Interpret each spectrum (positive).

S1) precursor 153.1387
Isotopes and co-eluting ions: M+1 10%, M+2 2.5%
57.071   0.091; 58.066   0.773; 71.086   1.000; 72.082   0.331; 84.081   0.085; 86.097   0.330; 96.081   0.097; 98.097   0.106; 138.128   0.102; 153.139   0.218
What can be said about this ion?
Ion formula C9H17N2+; adduct and structure open. It comes off at 614 s. Energy setting: 30.
Peaks: 153.139 C9H17N2+ precursor | 98.097 C6H12N+ loss of C3H5N | 96.081 C6H10N+ loss of C3H7N | 86.097 C5H12N+ loss of C4H5N | 84.081 C5H10N+ loss of C4H7N | 72.082 C4H10N+ loss of C5H7N | 71.086 C5H11+ loss of C4H6N2 | 58.066 C3H8N+ loss of C6H9N | 57.071 C4H9+ loss of C5H8N2

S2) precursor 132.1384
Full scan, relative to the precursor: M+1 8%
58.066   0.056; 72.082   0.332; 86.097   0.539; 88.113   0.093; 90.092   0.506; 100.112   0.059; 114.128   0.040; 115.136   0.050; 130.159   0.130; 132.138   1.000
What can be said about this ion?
Ion formula C7H18NO+; adduct and structure open. It comes off at 597 s. Energy setting: 30.
Peaks: 132.138 C7H18NO+ precursor | 114.128 C7H16N+ loss of H2O | 100.112 C6H14N+ loss of CH4O | 90.092 C4H12NO+ loss of C3H6 | 88.113 C5H14N+ loss of C2H4O | 86.097 C5H12N+ loss of C2H6O | 72.082 C4H10N+ loss of C3H8O | 58.066 C3H8N+ loss of C4H10O

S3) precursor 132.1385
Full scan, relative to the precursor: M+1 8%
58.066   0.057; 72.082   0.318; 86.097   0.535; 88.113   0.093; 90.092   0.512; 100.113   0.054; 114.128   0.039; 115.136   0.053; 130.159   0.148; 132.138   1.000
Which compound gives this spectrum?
Ion formula C7H18NO+; adduct and structure open. Likely class: Organonitrogen compounds. It comes off at 609 s. Energy setting: 30.
Peaks: 132.138 C7H18NO+ precursor | 114.128 C7H16N+ loss of H2O | 100.113 C6H14N+ loss of CH4O | 90.092 C4H12NO+ loss of C3H6 | 88.113 C5H14N+ loss of C2H4O | 86.097 C5H12N+ loss of C2H6O | 72.082 C4H10N+ loss of C3H8O | 58.066 C3H8N+ loss of C4H10O

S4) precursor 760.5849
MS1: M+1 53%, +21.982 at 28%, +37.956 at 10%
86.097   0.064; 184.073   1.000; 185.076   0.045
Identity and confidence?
Fragments are those of a phosphatidylcholine. Mass fits PC 34:1, C42H82NO8P, as [M+H]+. It comes off at 613 s. Energy setting: 30.
Peaks: 184.073 C5H15NO4P+ | 86.097 C5H12N+

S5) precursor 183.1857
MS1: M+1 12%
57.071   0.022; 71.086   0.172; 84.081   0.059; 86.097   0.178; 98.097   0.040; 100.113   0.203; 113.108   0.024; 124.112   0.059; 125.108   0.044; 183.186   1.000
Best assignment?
Ion formula C11H23N2+; adduct and structure open. It comes off at 641 s. Energy setting: 30.
Peaks: 183.186 C11H23N2+ precursor | 125.108 C7H13N2+ loss of C4H10 | 124.112 C8H14N+ loss of C3H9N | 113.108 C6H13N2+ loss of C5H10 | 100.113 C6H14N+ loss of C5H9N | 98.097 C6H12N+ loss of C5H11N | 86.097 C5H12N+ loss of C6H11N | 84.081 C5H10N+ loss of C6H13N | 71.086 C5H11+ | 57.071 C4H9+

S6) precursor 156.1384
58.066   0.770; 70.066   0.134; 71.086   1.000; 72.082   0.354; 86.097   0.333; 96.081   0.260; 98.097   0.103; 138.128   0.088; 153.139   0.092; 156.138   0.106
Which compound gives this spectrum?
Likely formula C9H17NO ([M+H]+, ion C9H18NO+). It comes off at 631 s. Energy setting: 30.
Peaks: 156.138 C9H18NO+ precursor | 138.128 C9H16N+ loss of H2O | 98.097 C6H12N+ loss of C3H6O | 96.081 C6H10N+ loss of C3H8O | 86.097 C5H12N+ loss of C4H6O | 72.082 C4H10N+ loss of C5H8O | 71.086 C5H11+ loss of C4H7NO | 70.066 C4H8N+ loss of C5H10O | 58.066 C3H8N+ loss of C6H10O

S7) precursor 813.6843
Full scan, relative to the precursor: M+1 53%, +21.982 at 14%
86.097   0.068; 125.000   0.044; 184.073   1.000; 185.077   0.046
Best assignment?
SM 42:2;O2, C47H93N2O6P, [M+H]+; sphingomyelin by its class-specific fragments. Only the total of carbons and double bonds is known. It comes off at 643 s. Energy setting: 30.
Peaks: 184.073 C5H15NO4P+ | 86.097 C5H12N+

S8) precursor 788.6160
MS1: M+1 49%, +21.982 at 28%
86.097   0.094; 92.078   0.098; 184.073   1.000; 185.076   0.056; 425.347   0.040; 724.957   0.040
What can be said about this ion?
PC 36:1, C44H86NO8P, [M+H]+; phosphatidylcholine by its class-specific fragments. It comes off at 629 s. Energy setting: 30.
Peaks: 184.073 C5H15NO4P+ | 86.097 C5H12N+

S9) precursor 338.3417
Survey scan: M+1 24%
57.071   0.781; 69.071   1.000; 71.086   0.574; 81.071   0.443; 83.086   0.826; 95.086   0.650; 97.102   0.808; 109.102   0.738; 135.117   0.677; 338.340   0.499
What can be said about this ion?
Ion formula C22H44NO+; adduct and structure open. It comes off at 632 s. Energy setting: 30.
Peaks: 338.340 C22H44NO+ precursor | 135.117 C10H15+ | 109.102 C8H13+ | 97.102 C7H13+ | 95.086 C7H11+ | 83.086 C6H11+ | 81.071 C6H9+ | 71.086 C5H11+ | 69.071 C5H9+ | 57.071 C4H9+

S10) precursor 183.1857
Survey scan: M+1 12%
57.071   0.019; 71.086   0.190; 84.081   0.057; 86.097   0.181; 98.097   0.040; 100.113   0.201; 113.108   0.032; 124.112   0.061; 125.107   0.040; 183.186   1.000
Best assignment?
Ion formula C11H23N2+; adduct and structure open. It comes off at 629 s. Energy setting: 30.
Peaks: 183.186 C11H23N2+ precursor | 125.107 C7H13N2+ loss of C4H10 | 124.112 C8H14N+ loss of C3H9N | 113.108 C6H13N2+ loss of C5H10 | 100.113 C6H14N+ loss of C5H9N | 98.097 C6H12N+ loss of C5H11N | 86.097 C5H12N+ loss of C6H11N | 84.081 C5H10N+ loss of C6H13N | 71.086 C5H11+ | 57.071 C4H9+

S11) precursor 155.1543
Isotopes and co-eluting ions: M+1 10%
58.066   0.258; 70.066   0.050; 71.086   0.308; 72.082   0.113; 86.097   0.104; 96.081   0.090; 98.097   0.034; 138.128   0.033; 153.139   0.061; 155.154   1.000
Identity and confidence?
Ion formula C9H19N2+; adduct and structure open. It comes off at 623 s. Energy setting: 30.
Peaks: 155.154 C9H19N2+ precursor | 138.128 C9H16N+ loss of NH3 | 98.097 C6H12N+ loss of C3H7N | 96.081 C6H10N+ loss of C3H9N | 86.097 C5H12N+ loss of C4H7N | 72.082 C4H10N+ loss of C5H9N | 71.086 C5H11+ loss of C4H8N2 | 70.066 C4H8N+ loss of C5H11N | 58.066 C3H8N+ loss of C6H11N

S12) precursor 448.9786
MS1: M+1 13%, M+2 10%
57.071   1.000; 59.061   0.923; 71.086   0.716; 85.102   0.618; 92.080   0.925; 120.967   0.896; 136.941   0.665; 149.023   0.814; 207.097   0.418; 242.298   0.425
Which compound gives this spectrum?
Unknown. It comes off at 619 s. Energy setting: 30.

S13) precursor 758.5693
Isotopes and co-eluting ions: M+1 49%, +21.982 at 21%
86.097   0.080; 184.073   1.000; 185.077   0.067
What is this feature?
Fragments are those of a phosphatidylcholine. Mass fits PC 34:2, C42H80NO8P, as [M+H]+. It comes off at 588 s. Energy setting: 30.
Peaks: 184.073 C5H15NO4P+ | 86.097 C5H12N+

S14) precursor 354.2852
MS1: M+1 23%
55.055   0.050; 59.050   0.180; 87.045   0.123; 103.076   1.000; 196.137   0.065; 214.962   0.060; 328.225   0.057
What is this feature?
Likely formula C17H36O6 ([M+NH4]+, ion C17H40NO6+). Likely class: Organooxygen compounds. It comes off at 618 s. Energy setting: 30.
Peaks: 103.076 C5H11O2+ | 87.045 C4H7O2+ | 59.050 C3H7O+ | 55.055 C4H7+
Possible structures for C17H36O6 [M+NH4]+ (probability): CCCCOCCOCCOCOCCOCCOCCCC 40% | none of these 60%

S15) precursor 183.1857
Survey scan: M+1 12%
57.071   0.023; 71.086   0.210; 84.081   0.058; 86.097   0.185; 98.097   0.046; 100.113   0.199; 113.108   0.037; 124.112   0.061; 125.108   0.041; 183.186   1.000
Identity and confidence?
Ion formula C11H23N2+; adduct and structure open. It comes off at 592 s. Energy setting: 30.
Peaks: 183.186 C11H23N2+ precursor | 125.108 C7H13N2+ loss of C4H10 | 124.112 C8H14N+ loss of C3H9N | 113.108 C6H13N2+ loss of C5H10 | 100.113 C6H14N+ loss of C5H9N | 98.097 C6H12N+ loss of C5H11N | 86.097 C5H12N+ loss of C6H11N | 84.081 C5H10N+ loss of C6H13N | 71.086 C5H11+ | 57.071 C4H9+

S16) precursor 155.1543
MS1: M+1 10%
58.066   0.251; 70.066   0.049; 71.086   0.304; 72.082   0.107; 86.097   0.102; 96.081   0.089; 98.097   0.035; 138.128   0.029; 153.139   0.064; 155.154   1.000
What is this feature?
Ion formula C9H19N2+; adduct and structure open. It comes off at 611 s. Energy setting: 30.
Peaks: 155.154 C9H19N2+ precursor | 138.128 C9H16N+ loss of NH3 | 98.097 C6H12N+ loss of C3H7N | 96.081 C6H10N+ loss of C3H9N | 86.097 C5H12N+ loss of C4H7N | 72.082 C4H10N+ loss of C5H9N | 71.086 C5H11+ loss of C4H8N2 | 70.066 C4H8N+ loss of C5H11N | 58.066 C3H8N+ loss of C6H11N

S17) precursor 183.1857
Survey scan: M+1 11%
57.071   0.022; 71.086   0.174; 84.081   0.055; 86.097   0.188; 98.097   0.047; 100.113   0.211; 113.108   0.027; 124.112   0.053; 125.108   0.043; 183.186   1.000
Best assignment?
Ion formula C11H23N2+; adduct and structure open. It comes off at 616 s. Energy setting: 30.
Peaks: 183.186 C11H23N2+ precursor | 125.108 C7H13N2+ loss of C4H10 | 124.112 C8H14N+ loss of C3H9N | 113.108 C6H13N2+ loss of C5H10 | 100.113 C6H14N+ loss of C5H9N | 98.097 C6H12N+ loss of C5H11N | 86.097 C5H12N+ loss of C6H11N | 84.081 C5H10N+ loss of C6H13N | 71.086 C5H11+ | 57.071 C4H9+

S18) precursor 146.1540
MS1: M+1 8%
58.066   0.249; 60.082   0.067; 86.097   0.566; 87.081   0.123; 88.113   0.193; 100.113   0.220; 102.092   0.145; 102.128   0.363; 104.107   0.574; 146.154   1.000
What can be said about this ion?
Ion formula C8H20NO+; adduct and structure open. It comes off at 615 s. Energy setting: 30.
Peaks: 146.154 C8H20NO+ precursor | 104.107 C5H14NO+ loss of C3H6 | 102.128 C6H16N+ loss of C2H4O | 102.092 C5H12NO+ loss of C3H8 | 100.113 C6H14N+ loss of C2H6O | 88.113 C5H14N+ loss of C3H6O | 87.081 C5H11O+ loss of C3H9N | 86.097 C5H12N+ loss of C3H8O | 60.082 C3H10N+ loss of C5H10O | 58.066 C3H8N+ loss of C5H12O

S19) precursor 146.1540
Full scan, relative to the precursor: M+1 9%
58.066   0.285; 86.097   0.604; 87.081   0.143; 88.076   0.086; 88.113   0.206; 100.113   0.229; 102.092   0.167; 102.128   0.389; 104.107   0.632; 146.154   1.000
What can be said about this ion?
Ion formula C8H20NO+; adduct and structure open. It comes off at 627 s. Energy setting: 30.
Peaks: 146.154 C8H20NO+ precursor | 104.107 C5H14NO+ loss of C3H6 | 102.128 C6H16N+ loss of C2H4O | 102.092 C5H12NO+ loss of C3H8 | 100.113 C6H14N+ loss of C2H6O | 88.113 C5H14N+ loss of C3H6O | 88.076 C4H10NO+ loss of C4H10 | 87.081 C5H11O+ loss of C3H9N | 86.097 C5H12N+ loss of C3H8O | 58.066 C3H8N+ loss of C5H12O

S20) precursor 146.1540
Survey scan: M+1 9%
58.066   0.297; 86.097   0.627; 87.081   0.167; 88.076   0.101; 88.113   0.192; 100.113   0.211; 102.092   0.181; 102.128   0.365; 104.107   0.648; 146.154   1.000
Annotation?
Ion formula C8H20NO+; adduct and structure open. Likely class: Organonitrogen compounds. It comes off at 639 s. Energy setting: 30.
Peaks: 146.154 C8H20NO+ precursor | 104.107 C5H14NO+ loss of C3H6 | 102.128 C6H16N+ loss of C2H4O | 102.092 C5H12NO+ loss of C3H8 | 100.113 C6H14N+ loss of C2H6O | 88.113 C5H14N+ loss of C3H6O | 88.076 C4H10NO+ loss of C4H10 | 87.081 C5H11O+ loss of C3H9N | 86.097 C5H12N+ loss of C3H8O | 58.066 C3H8N+ loss of C5H12O

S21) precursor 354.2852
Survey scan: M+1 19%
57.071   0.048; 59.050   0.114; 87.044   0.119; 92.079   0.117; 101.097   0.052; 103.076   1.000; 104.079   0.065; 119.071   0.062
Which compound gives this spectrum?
Likely formula C17H36O6 ([M+NH4]+, ion C17H40NO6+). It comes off at 594 s. Energy setting: 30.
Peaks: 119.071 C5H11O3+ | 103.076 C5H11O2+ | 101.097 C6H13O+ | 87.044 C4H7O2+ | 59.050 C3H7O+ | 57.071 C4H9+
Possible structures for C17H36O6 [M+NH4]+ (probability): CCCCOCCOCCOCOCCOCCOCCCC 41% | none of these 59%

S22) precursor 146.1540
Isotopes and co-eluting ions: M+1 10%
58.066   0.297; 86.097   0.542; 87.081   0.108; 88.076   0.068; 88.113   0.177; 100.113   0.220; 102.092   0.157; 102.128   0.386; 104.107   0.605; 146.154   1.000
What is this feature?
Ion formula C8H20NO+; adduct and structure open. Likely class: Organonitrogen compounds. It comes off at 590 s. Energy setting: 30.
Peaks: 146.154 C8H20NO+ precursor | 104.107 C5H14NO+ loss of C3H6 | 102.128 C6H16N+ loss of C2H4O | 102.092 C5H12NO+ loss of C3H8 | 100.113 C6H14N+ loss of C2H6O | 88.113 C5H14N+ loss of C3H6O | 88.076 C4H10NO+ loss of C4H10 | 87.081 C5H11O+ loss of C3H9N | 86.097 C5H12N+ loss of C3H8O | 58.066 C3H8N+ loss of C5H12O

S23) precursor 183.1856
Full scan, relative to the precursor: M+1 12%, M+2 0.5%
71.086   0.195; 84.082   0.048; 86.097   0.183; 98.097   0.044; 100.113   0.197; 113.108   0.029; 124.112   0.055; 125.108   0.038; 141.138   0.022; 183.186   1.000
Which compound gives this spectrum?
Ion formula C11H23N2+; adduct and structure open. It comes off at 604 s. Energy setting: 30.
Peaks: 183.186 C11H23N2+ precursor | 125.108 C7H13N2+ loss of C4H10 | 124.112 C8H14N+ loss of C3H9N | 113.108 C6H13N2+ loss of C5H10 | 100.113 C6H14N+ loss of C5H9N | 98.097 C6H12N+ loss of C5H11N | 86.097 C5H12N+ loss of C6H11N | 84.082 C5H10N+ loss of C6H13N | 71.086 C5H11+

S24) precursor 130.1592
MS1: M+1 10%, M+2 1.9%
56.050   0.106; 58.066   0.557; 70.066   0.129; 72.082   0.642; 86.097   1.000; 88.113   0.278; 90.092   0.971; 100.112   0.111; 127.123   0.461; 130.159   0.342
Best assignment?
Ion formula C8H20N+; adduct and structure open. It comes off at 614 s. Energy setting: 30.
Peaks: 130.159 C8H20N+ precursor | 100.112 C6H14N+ loss of C2H6 | 88.113 C5H14N+ loss of C3H6 | 86.097 C5H12N+ loss of C3H8 | 72.082 C4H10N+ loss of C4H10 | 58.066 C3H8N+ loss of C5H12
Possible structures for C8H20N [M]+ (probability): diethyl-methyl-propylazanium, CCC[N+](C)(CC)CC 6% | Tetraethylammonium, CC[N+](CC)(CC)CC 4% | none of these 90%

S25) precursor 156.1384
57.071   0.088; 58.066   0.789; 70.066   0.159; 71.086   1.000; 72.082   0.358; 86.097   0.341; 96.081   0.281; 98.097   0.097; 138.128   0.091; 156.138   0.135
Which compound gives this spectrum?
Likely formula C9H17NO ([M+H]+, ion C9H18NO+). It comes off at 613 s. Energy setting: 30.
Peaks: 156.138 C9H18NO+ precursor | 138.128 C9H16N+ loss of H2O | 98.097 C6H12N+ loss of C3H6O | 96.081 C6H10N+ loss of C3H8O | 86.097 C5H12N+ loss of C4H6O | 72.082 C4H10N+ loss of C5H8O | 71.086 C5H11+ loss of C4H7NO | 70.066 C4H8N+ loss of C5H10O | 58.066 C3H8N+ loss of C6H10O | 57.071 C4H9+ loss of C5H9NO

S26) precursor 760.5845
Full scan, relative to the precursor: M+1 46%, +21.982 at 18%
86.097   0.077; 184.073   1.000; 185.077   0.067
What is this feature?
phosphatidylcholine; PC 34:1; C42H82NO8P; [M+H]+. It comes off at 601 s. Energy setting: 30.
Peaks: 184.073 C5H15NO4P+ | 86.097 C5H12N+

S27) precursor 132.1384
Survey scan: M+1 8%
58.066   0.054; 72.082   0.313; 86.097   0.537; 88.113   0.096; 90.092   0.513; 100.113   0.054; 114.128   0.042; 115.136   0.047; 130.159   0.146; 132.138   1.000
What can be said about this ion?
Ion formula C7H18NO+; adduct and structure open. It comes off at 622 s. Energy setting: 30.
Peaks: 132.138 C7H18NO+ precursor | 114.128 C7H16N+ loss of H2O | 100.113 C6H14N+ loss of CH4O | 90.092 C4H12NO+ loss of C3H6 | 88.113 C5H14N+ loss of C2H4O | 86.097 C5H12N+ loss of C2H6O | 72.082 C4H10N+ loss of C3H8O | 58.066 C3H8N+ loss of C4H10O

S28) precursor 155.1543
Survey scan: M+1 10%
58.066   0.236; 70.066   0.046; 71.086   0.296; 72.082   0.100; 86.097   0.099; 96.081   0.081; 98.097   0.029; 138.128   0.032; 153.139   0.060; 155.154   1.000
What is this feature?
Ion formula C9H19N2+; adduct and structure open. It comes off at 636 s. Energy setting: 30.
Peaks: 155.154 C9H19N2+ precursor | 138.128 C9H16N+ loss of NH3 | 98.097 C6H12N+ loss of C3H7N | 96.081 C6H10N+ loss of C3H9N | 86.097 C5H12N+ loss of C4H7N | 72.082 C4H10N+ loss of C5H9N | 71.086 C5H11+ loss of C4H8N2 | 70.066 C4H8N+ loss of C5H11N | 58.066 C3H8N+ loss of C6H11N

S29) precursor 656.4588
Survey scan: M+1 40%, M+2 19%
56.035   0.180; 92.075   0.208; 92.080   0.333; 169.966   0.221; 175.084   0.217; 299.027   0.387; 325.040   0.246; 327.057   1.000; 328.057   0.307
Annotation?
Not annotated. It comes off at 625 s. Energy setting: 30.

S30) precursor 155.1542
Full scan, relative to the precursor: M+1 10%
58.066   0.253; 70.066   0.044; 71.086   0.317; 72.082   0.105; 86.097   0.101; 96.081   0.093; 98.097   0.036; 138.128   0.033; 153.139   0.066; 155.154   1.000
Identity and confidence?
Ion formula C9H19N2+; adduct and structure open. It comes off at 599 s. Energy setting: 30.
Peaks: 155.154 C9H19N2+ precursor | 138.128 C9H16N+ loss of NH3 | 98.097 C6H12N+ loss of C3H7N | 96.081 C6H10N+ loss of C3H9N | 86.097 C5H12N+ loss of C4H7N | 72.082 C4H10N+ loss of C5H9N | 71.086 C5H11+ loss of C4H8N2 | 70.066 C4H8N+ loss of C5H11N | 58.066 C3H8N+ loss of C6H11N

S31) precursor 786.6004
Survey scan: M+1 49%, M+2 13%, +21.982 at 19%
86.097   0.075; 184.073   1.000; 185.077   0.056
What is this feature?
Lipid: PC 36:2 (C44H84NO8P, [M+H]+). It comes off at 604 s. Energy setting: 30.
Peaks: 184.073 C5H15NO4P+ | 86.097 C5H12N+

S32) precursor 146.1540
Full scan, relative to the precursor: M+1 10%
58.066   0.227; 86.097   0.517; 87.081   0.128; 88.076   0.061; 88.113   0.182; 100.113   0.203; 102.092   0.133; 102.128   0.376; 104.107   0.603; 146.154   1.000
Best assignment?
Ion formula C8H20NO+; adduct and structure open. It comes off at 602 s. Energy setting: 30.
Peaks: 146.154 C8H20NO+ precursor | 104.107 C5H14NO+ loss of C3H6 | 102.128 C6H16N+ loss of C2H4O | 102.092 C5H12NO+ loss of C3H8 | 100.113 C6H14N+ loss of C2H6O | 88.113 C5H14N+ loss of C3H6O | 88.076 C4H10NO+ loss of C4H10 | 87.081 C5H11O+ loss of C3H9N | 86.097 C5H12N+ loss of C3H8O | 58.066 C3H8N+ loss of C5H12O

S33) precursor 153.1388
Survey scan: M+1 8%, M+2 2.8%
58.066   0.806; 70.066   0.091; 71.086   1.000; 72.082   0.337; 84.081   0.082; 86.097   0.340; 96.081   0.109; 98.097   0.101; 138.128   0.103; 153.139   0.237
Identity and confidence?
Ion formula C9H17N2+; adduct and structure open. It comes off at 631 s. Energy setting: 30.
Peaks: 153.139 C9H17N2+ precursor | 98.097 C6H12N+ loss of C3H5N | 96.081 C6H10N+ loss of C3H7N | 86.097 C5H12N+ loss of C4H5N | 84.081 C5H10N+ loss of C4H7N | 72.082 C4H10N+ loss of C5H7N | 71.086 C5H11+ loss of C4H6N2 | 70.066 C4H8N+ loss of C5H9N | 58.066 C3H8N+ loss of C6H9N

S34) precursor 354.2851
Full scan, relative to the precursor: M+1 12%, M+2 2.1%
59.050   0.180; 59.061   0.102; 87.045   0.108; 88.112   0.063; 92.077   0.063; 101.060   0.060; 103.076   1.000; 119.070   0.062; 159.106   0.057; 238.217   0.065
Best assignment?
Likely formula C17H36O6 ([M+NH4]+, ion C17H40NO6+). It comes off at 643 s. Energy setting: 30.
Peaks: 238.217 C15H28NO+ | 119.070 C5H11O3+ | 103.076 C5H11O2+ | 101.060 C5H9O2+ | 87.045 C4H7O2+ | 59.050 C3H7O+
Possible structures for C17H36O6 [M+NH4]+ (probability): CCCCOCCOCCOCOCCOCCOCCCC 40% | none of these 60%

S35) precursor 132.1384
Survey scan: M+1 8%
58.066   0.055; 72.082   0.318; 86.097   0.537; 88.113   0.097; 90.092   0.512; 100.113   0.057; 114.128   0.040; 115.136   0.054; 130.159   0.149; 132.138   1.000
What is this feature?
Ion formula C7H18NO+; adduct and structure open. It comes off at 634 s. Energy setting: 30.
Peaks: 132.138 C7H18NO+ precursor | 114.128 C7H16N+ loss of H2O | 100.113 C6H14N+ loss of CH4O | 90.092 C4H12NO+ loss of C3H6 | 88.113 C5H14N+ loss of C2H4O | 86.097 C5H12N+ loss of C2H6O | 72.082 C4H10N+ loss of C3H8O | 58.066 C3H8N+ loss of C4H10O

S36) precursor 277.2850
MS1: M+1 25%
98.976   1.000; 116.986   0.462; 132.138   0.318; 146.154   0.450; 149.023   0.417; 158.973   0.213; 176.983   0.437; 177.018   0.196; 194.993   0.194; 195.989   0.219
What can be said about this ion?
No confident match or formula. It comes off at 603 s. Energy setting: 30.

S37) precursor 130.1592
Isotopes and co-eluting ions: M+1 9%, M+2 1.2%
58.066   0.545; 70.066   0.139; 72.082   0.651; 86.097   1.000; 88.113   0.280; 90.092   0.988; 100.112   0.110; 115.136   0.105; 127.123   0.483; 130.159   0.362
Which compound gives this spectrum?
Ion formula C8H20N+; adduct and structure open. It comes off at 631 s. Energy setting: 30.
Peaks: 130.159 C8H20N+ precursor | 100.112 C6H14N+ loss of C2H6 | 88.113 C5H14N+ loss of C3H6 | 86.097 C5H12N+ loss of C3H8 | 72.082 C4H10N+ loss of C4H10 | 58.066 C3H8N+ loss of C5H12
Possible structures for C8H20N [M]+ (probability): diethyl-methyl-propylazanium, CCC[N+](C)(CC)CC 6% | Tetraethylammonium, CC[N+](CC)(CC)CC 4% | none of these 90%

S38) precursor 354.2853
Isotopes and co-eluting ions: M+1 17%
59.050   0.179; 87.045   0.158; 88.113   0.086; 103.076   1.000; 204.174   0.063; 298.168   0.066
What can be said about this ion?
Likely formula C17H36O6 ([M+NH4]+, ion C17H40NO6+). It comes off at 606 s. Energy setting: 30.
Peaks: 103.076 C5H11O2+ | 87.045 C4H7O2+ | 59.050 C3H7O+
Possible structures for C17H36O6 [M+NH4]+ (probability): CCCCOCCOCCOCOCCOCCOCCCC 40% | none of these 60%

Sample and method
Source: Homo sapiens
MS platform: Thermo Q Exactive Orbitrap
Material: cultured cells
Strain: mobilized peripheral blood CD34+ cells
Run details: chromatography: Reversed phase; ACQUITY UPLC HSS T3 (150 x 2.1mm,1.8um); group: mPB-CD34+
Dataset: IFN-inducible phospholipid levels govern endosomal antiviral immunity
